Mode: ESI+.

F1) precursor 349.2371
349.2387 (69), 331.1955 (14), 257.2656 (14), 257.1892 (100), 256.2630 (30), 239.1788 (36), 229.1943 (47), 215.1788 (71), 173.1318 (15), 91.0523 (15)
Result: Main product ions: 257.1892 C18H25O+, 229.1943 C17H25+, 215.1788 C16H23+. Ion formula C21H33O4+; adduct and structure open. Confidence 1.00. Retention time: 8.2 min.

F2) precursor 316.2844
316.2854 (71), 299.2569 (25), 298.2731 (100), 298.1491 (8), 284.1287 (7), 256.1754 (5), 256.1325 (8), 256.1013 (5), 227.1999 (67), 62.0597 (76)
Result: Peaks explained: 299.2569 C18H35O3+, 298.2731 C18H36NO2+, 227.1999 C14H27O2+, 62.0597 C2H8NO+. Ion C18H38NO3+, likely [M+H]+ of C18H37NO3; structure open. Likely class: Organonitrogen compounds. Confidence 0.91. Retention time: 8.2 min.
Ranked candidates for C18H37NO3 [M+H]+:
O=C(CCCCCCCCCCCCCCCO)NCCO (in silico): 10%
something else: 90%

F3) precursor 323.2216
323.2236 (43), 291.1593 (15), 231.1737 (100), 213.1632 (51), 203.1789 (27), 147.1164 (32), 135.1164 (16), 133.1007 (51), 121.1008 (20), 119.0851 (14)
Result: Fragments: 231.1737 C16H23O+, 213.1632 C16H21+. Ion formula C19H31O4+; adduct and structure open. Confidence 1.00. Retention time: 8.2 min.

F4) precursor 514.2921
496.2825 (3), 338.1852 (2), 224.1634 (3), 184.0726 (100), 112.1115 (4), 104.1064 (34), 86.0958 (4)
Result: Peaks explained: 184.0726 C5H15NO4P+, 104.1064 C5H14NO+, 86.0958 C5H12N+. Level 3: LPC 18:5 | C26H44NO7P | [M+H]+. Retention time: 8.3 min.

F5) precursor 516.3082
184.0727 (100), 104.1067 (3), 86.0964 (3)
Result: Lipid: LPC 18:4 (C26H46NO7P, [M+H]+). Retention time: 8.3 min.

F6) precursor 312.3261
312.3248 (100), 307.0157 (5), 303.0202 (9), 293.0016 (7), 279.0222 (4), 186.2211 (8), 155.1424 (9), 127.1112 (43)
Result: Fragment formulas: 186.2211 C12H28N+, 155.1424 C10H19O+, 127.1112 C8H15O+. Ion formula C20H42NO+; adduct and structure open. Confidence 1.00. Retention time: 8.5 min.

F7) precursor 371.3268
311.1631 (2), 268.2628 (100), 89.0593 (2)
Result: Ion formula C21H43N2O3+; adduct and structure open. Confidence 1.00. Retention time: 8.5 min.

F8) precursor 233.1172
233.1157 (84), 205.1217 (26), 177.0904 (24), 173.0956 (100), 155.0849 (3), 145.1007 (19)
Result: Fragment formulas: 205.1217 C13H17O2+, 177.0904 C11H13O2+, 173.0956 C12H13O+, 145.1007 C11H13+. Ion formula C14H17O3+; adduct and structure open. Confidence 1.00. Retention time: 8.6 min.

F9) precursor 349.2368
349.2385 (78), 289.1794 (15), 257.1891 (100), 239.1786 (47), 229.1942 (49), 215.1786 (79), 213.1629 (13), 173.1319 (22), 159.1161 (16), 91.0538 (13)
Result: Ion C21H33O4+, likely [M+H]+ of C21H32O4; structure open. Confidence 0.75. Retention time: 8.7 min.

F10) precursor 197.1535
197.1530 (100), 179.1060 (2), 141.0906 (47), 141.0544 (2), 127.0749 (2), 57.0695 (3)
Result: Main product ions: 141.0906 C8H13O2+, 57.0695 C4H9+. Ion C12H21O2+, likely [M+H]+ of C12H20O2; structure open. Confidence 0.90. Retention time: 8.9 min.

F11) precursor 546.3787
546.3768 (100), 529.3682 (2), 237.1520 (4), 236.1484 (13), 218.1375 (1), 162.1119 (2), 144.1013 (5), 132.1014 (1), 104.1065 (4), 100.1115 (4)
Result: Assigned ions: 236.1484 C10H22NO5+, 162.1119 C7H16NO3+, 144.1013 C7H14NO2+, 100.1115 C6H14N+. [M+H]+ of LDGTS 22:6, C32H51NO6 (rule-based lipid annotation). Retention time: 8.9 min.

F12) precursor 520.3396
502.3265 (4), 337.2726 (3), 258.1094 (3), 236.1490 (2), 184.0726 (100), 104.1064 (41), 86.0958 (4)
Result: Peaks explained: 502.3265 C26H49NO6P+, 184.0726 C5H15NO4P+, 104.1064 C5H14NO+. [M+H]+ of LPC 18:2, C26H50NO7P (rule-based lipid annotation). Retention time: 9.1 min.

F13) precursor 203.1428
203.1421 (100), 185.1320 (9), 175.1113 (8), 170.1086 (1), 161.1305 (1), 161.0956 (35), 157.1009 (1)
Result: Assigned ions: 185.1320 C14H17+, 175.1113 C12H15O+, 161.0956 C11H13O+. Ion formula C14H19O+; adduct and structure open. Confidence 1.00. Retention time: 9.5 min.

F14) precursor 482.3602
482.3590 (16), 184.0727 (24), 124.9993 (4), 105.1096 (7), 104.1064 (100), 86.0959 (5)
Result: C24H52NO6P, seen as [M+H]+: LPC O-16:0. Branching and the place of the chain on the backbone are not determined. Retention time: 9.5 min.

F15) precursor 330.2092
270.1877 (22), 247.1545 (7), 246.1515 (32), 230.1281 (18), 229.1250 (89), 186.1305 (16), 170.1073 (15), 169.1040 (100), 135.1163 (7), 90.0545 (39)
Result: Fragment formulas: 270.1877 C15H28NOS+, 246.1515 C12H24NO2S+, 229.1250 C12H21O2S+, 186.1305 C10H20NS+, 169.1040 C10H17S+, 90.0545 C3H8NO2+. Ion C17H32NO3S+, likely [M+H]+ of C17H31NO3S; structure open. Confidence 0.90. Retention time: 9.6 min.

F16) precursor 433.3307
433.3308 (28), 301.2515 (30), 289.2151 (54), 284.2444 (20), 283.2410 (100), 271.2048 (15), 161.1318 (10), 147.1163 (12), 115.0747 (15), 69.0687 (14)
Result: Peaks explained: 301.2515 C21H33O+, 289.2151 C19H29O2+, 283.2410 C21H31+. Ion formula C27H45O4+; adduct and structure open. Confidence 1.00. Retention time: 9.6 min.

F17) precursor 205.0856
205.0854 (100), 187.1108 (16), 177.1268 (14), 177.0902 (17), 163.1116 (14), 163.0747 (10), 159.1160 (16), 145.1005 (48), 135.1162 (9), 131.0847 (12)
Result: Fragment formulas: 177.0902 C11H13O2+, 163.0747 C10H11O2+, 131.0847 C10H11+. Ion formula C12H13O3+; adduct and structure open. Possibly formed in the source. Confidence 0.99. Retention time: 9.7 min.

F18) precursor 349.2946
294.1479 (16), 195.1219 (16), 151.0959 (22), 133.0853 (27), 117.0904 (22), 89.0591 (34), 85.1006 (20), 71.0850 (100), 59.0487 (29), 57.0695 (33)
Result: Fragments: 151.0959 C6H15O4+, 117.0904 C6H13O2+, 85.1006 C6H13+, 71.0850 C5H11+, 59.0487 C3H7O+, 57.0695 C4H9+. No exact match. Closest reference: 3,6,9,12-Tetraoxatetracosan-1-ol, CCCCCCCCCCCCOCCOCCOCCOCCO ([M+H]+ 363.3105), shifted by -14.0157 (-CH2). (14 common, 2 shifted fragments) Likely C19H40O5, observed as [M+H]+. The scaffold is a hypothesis. Retention time: 9.8 min.

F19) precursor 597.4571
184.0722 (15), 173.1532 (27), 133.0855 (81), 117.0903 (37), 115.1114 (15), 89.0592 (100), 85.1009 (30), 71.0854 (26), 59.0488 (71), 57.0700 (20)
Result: Main product ions: 133.0855 C6H13O3+, 117.0903 C6H13O2+, 89.0592 C4H9O2+, 59.0488 C3H7O+. Ion C31H65O10+, likely [M+H]+ of C31H64O10; structure open. Likely class: Organooxygen compounds. Confidence 0.93. Retention time: 10.1 min.
Ranked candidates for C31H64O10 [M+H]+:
CCCCCCCCCCCCCOCCOCCOCCOCCOCCOCCOCCOCCOCCO: 17%
CCCCCCCCCCCOCC(C)OCC(C)OCCOCCOCCOCCOCCOCCOCCO: 4%
CCCCCCCCCCOCC(C)OCC(C)OCC(C)OCCOCCOCCOCCOCCOCCO: 3%
CCCCCCCCCCCCOCC(C)OCCOCCOCCOCCOCCOCCOCCOCCO (in silico): 3%
something else: 73%

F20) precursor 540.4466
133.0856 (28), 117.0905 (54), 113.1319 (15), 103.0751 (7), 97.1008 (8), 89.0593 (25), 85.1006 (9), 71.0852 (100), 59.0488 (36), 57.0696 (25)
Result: Main product ions: 117.0905 C6H13O2+, 71.0852 C5H11+, 59.0488 C3H7O+. Ion C28H62NO8+, likely [M+NH4]+ of C28H58O8; structure open. Likely class: Organooxygen compounds. Confidence 0.98. Retention time: 10.5 min.
Ranked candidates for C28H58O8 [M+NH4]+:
CCCCCCCCCCCCCCOCCOCCOCCOCCOCCOCCOCCO: 30%
CCCCCCCCCCCCOCC(C)OCC(C)OCCOCCOCCOCCOCCO: 17%
something else: 53%

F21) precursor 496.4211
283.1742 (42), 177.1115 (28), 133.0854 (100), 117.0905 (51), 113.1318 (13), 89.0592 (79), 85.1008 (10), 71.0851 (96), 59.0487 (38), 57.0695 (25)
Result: Peaks explained: 283.1742 C12H27O7+, 117.0905 C6H13O2+, 71.0851 C5H11+. Ion C26H58NO7+, likely [M+NH4]+ of C26H54O7; structure open. Likely class: Organooxygen compounds. Confidence 0.98. Retention time: 10.6 min.
Ranked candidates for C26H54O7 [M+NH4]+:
3,6,9,12,15,18-Hexaoxadotriacontan-1-ol, CCCCCCCCCCCCCCOCCOCCOCCOCCOCCOCCO: 24%
something else: 76%

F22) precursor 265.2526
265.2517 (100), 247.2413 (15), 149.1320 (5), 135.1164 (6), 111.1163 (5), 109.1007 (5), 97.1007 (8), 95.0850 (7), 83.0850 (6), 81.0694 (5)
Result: Fragments: 247.2413 C18H31+, 97.1007 C7H13+, 95.0850 C7H11+. Ion formula C18H33O+; adduct and structure open. Confidence 1.00. Retention time: 10.6 min.

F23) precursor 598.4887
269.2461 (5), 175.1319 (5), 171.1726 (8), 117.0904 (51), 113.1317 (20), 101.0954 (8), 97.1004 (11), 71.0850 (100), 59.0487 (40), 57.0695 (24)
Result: Assigned ions: 117.0904 C6H13O2+, 71.0850 C5H11+. Ion C31H68NO9+, likely [M+NH4]+ of C31H64O9; structure open. Likely class: Organooxygen compounds. Confidence 0.90. Retention time: 10.7 min.

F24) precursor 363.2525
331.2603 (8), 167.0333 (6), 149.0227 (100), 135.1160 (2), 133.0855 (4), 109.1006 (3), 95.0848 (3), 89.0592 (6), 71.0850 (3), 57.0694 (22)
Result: Fragment formulas: 167.0333 C8H7O4+, 149.0227 C8H5O3+, 57.0694 C4H9+. Ion C22H35O4+, likely [M+H]+ of C22H34O4; structure open. Confidence 0.93. Retention time: 10.9 min.
Ranked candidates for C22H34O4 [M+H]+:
Diisoheptyl phthalate, CC(C)CCCCOC(=O)c1ccccc1C(=O)OCCCCC(C)C: 20%
Diheptyl phthalate, CCCCCCCOC(=O)c1ccccc1C(=O)OCCCCCCC: 20%
bis(2,4-dimethylpentan-3-yl) benzene-1,2-dicarboxylate, CC(C)C(OC(=O)c1ccccc1C(=O)OC(C(C)C)C(C)C)C(C)C: 5%
something else: 55%

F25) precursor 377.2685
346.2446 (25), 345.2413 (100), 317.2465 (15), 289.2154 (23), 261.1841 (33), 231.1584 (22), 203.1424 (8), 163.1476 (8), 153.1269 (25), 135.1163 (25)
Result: Fragment formulas: 345.2413 C22H33O3+, 261.1841 C17H25O2+, 153.1269 C10H17O+. Ion C23H37O4+, likely [M+H]+ of C23H36O4; structure open. Confidence 0.95. Retention time: 10.9 min.

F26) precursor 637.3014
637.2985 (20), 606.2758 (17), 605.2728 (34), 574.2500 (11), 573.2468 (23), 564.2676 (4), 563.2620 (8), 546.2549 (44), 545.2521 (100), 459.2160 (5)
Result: Fragment formulas: 605.2728 C36H37N4O5+, 573.2468 C35H33N4O4+, 563.2620 C34H35N4O4+, 545.2521 C34H33N4O3+. Ion C37H41N4O6+, likely [M+H]+ of C37H40N4O6; structure open. Confidence 0.99. Retention time: 11.1 min.
Ranked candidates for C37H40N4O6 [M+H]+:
C=Cc1c(C)c2cc3[nH]c(cc4nc(c(CC(=O)OC)c5nc(cc1[nH]2)C(C)=C5C(=O)OC)C(CCC(=O)OC)C4C)c(C)c3C=C: 33%
C=Cc1cc2cc3[nH]c(cc4nc(cc5nc(cc1[nH]2)C(C)=C5CCC(=O)OC)C(CCC(=O)OC)=C4C)c(C)c3CCC(=O)OC: 3%
something else: 64%

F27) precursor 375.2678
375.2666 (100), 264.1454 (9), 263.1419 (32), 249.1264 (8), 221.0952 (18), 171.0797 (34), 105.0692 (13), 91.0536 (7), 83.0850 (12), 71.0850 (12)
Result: Fragment formulas: 263.1419 C19H19O+, 171.0797 C12H11O+. Best ion formula, uncertain: C27H35O+. Confidence 0.76. Retention time: 11.2 min.

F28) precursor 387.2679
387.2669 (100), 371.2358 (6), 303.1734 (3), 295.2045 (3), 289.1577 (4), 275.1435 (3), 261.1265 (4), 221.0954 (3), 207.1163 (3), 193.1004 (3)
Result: Fragments: 371.2358 C27H31O+, 289.1577 C21H21O+, 261.1265 C19H17O+. Level 4: C28H35O+. Retention time: 11.3 min.

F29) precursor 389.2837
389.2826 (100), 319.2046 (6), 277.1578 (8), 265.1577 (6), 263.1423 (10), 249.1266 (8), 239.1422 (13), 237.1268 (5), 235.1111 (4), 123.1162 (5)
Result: Fragment formulas: 263.1423 C19H19O+, 239.1422 C17H19O+. Best ion formula, uncertain: C28H37O+. Confidence 0.82. Retention time: 11.4 min.

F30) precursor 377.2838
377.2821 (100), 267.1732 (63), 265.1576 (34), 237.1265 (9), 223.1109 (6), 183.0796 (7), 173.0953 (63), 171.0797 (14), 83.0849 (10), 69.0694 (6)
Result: Main product ions: 267.1732 C19H23O+, 265.1576 C19H21O+, 173.0953 C12H13O+. Ion formula C27H37O+; adduct and structure open. Confidence 1.00. Retention time: 11.4 min.

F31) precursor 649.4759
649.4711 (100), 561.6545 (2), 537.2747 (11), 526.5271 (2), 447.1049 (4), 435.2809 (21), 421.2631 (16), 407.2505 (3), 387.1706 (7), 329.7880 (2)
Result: Unknown. Retention time: 12.1 min.

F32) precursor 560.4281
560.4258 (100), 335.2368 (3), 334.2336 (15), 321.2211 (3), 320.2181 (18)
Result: Fragments: 334.2336 C18H33NNaO3+, 320.2181 C17H31NNaO3+. Ion C32H59NNaO5+, likely [M+Na]+ of C32H59NO5; structure open. Confidence 0.96. Retention time: 12.3 min.
Ranked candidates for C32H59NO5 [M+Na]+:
2-[8-[(Z)-tetradec-9-enoyl]oxyhexadecanoylamino]acetic acid, CCCCC=CCCCCCCCC(=O)OC(CCCCCCCC)CCCCCCC(=O)NCC(=O)O: 25%
CC(C)CCCCCCC=CCCC(=O)OC(CCCCCCCCCCC(C)C)CC(=O)NCC(=O)O (in silico): 5%
something else: 70%

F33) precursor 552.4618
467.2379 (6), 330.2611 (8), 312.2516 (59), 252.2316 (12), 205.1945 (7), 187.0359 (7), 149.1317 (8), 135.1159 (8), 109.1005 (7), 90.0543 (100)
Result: Fragment formulas: 312.2516 C18H34NO3+, 252.2316 C16H30NO+, 135.1159 C10H15+, 90.0543 C3H8NO2+. Ion C33H62NO5+, likely [M+H]+ of C33H61NO5; structure open. Likely class: Carboxylic acids and derivatives. Confidence 0.97. Retention time: 12.6 min.
Ranked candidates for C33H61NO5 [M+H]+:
COC(=O)CNC(=O)CC(CCCCCCCCCC(C)C)OC(=O)CCC=CCCCCCCCC(C)C (in silico): 15%
something else: 85%

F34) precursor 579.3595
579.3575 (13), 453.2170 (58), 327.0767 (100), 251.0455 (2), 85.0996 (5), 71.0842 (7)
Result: Ion C36H52O4P+, likely [M+H]+ of C36H51O4P; structure open. Likely class: Organic phosphoric acids and derivatives. Confidence 0.97. Retention time: 12.6 min.
Ranked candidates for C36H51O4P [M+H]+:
bis(4-nonylphenyl) phenyl phosphate, CCCCCCCCCc1ccc(OP(=O)(Oc2ccccc2)Oc2ccc(CCCCCCCCC)cc2)cc1: 5%
bis(2-nonylphenyl) phenyl phosphate, CCCCCCCCCc1ccccc1OP(=O)(Oc1ccccc1)Oc1ccccc1CCCCCCCCC: 5%
something else: 90%

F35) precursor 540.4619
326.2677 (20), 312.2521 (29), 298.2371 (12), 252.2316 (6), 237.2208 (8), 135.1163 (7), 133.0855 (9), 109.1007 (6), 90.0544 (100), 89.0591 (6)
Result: Fragments: 326.2677 C19H36NO3+, 312.2521 C18H34NO3+, 298.2371 C17H32NO3+, 90.0544 C3H8NO2+. Ion formula C32H62NO5+; adduct and structure open. Likely class: Carboxylic acids and derivatives. Confidence 1.00. Retention time: 12.8 min.

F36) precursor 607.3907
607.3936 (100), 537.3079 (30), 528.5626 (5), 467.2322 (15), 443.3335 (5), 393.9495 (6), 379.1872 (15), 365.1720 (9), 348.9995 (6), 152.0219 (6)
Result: Not annotated. Retention time: 13.1 min.

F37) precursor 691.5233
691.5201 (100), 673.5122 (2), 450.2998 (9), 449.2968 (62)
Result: Ion C38H72N2NaO7+, likely [M+Na]+ of C38H72N2O7; structure open. Confidence 0.92. Retention time: 13.3 min.
Ranked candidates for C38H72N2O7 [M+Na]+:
CC(C)CCCCCCCCCCCC(=O)OC(CCCCCCCCCCCC(C)C)CC(=O)NCCC(=O)NC(CO)C(=O)O: 10%
COC(=O)C(CO)NC(=O)CNC(=O)CC(CCCCCCCCCCCC(C)C)OC(=O)CCCCCCCCCCCC(C)C (in silico): 10%
CC(C)CCCCCCCCCCCC(=O)OC(CCCCCCCCCCCC(C)C)CC(=O)NCC(=O)NC(C(=O)O)C(C)O: 4%
CC(C)CCCCCCCCCCCCC(CC(=O)NCC(=O)NC(CO)C(=O)O)OC(=O)CCCCCCCCCCCC(C)C (in silico): 3%
something else: 73%

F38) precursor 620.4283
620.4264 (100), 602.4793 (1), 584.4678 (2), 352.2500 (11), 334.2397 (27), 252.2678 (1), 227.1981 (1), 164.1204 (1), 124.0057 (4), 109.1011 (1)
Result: Unknown. Retention time: 13.4 min.

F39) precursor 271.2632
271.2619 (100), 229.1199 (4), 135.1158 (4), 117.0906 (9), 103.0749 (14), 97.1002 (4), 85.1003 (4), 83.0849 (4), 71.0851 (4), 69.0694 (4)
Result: Assigned ions: 135.1158 C10H15+, 117.0906 C6H13O2+, 103.0749 C5H11O2+, 83.0849 C6H11+. Ion C17H35O2+, likely [M+H]+ of C17H34O2; structure open. Likely class: Fatty Acyls. Confidence 1.00. Retention time: 15.1 min.
Ranked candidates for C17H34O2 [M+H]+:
Methyl hexadecanoate, CCCCCCCCCCCCCCCC(=O)OC: 27%
something else: 73%

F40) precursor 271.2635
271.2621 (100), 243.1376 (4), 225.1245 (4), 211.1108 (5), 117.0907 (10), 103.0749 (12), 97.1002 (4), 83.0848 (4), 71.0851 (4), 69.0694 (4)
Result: Fragment formulas: 117.0907 C6H13O2+, 103.0749 C5H11O2+. Ion formula C17H35O2+; adduct and structure open. Confidence 0.98. Retention time: 15.6 min.
Ranked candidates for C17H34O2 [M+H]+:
Methyl hexadecanoate, CCCCCCCCCCCCCCCC(=O)OC: 10%
something else: 90%

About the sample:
Source given for the study: environmental samples
MS platform: LTQ Orbitrap Elite
This injection: material: seawater or river water; method: LC-MS/MS positive mode, LTQ Orbitrap Elite; site: Border Field; setting: surf zone; latitude and longitude as deposited: 32.54 N, 117.13 W; extract: PPL solid-phase extraction
Study: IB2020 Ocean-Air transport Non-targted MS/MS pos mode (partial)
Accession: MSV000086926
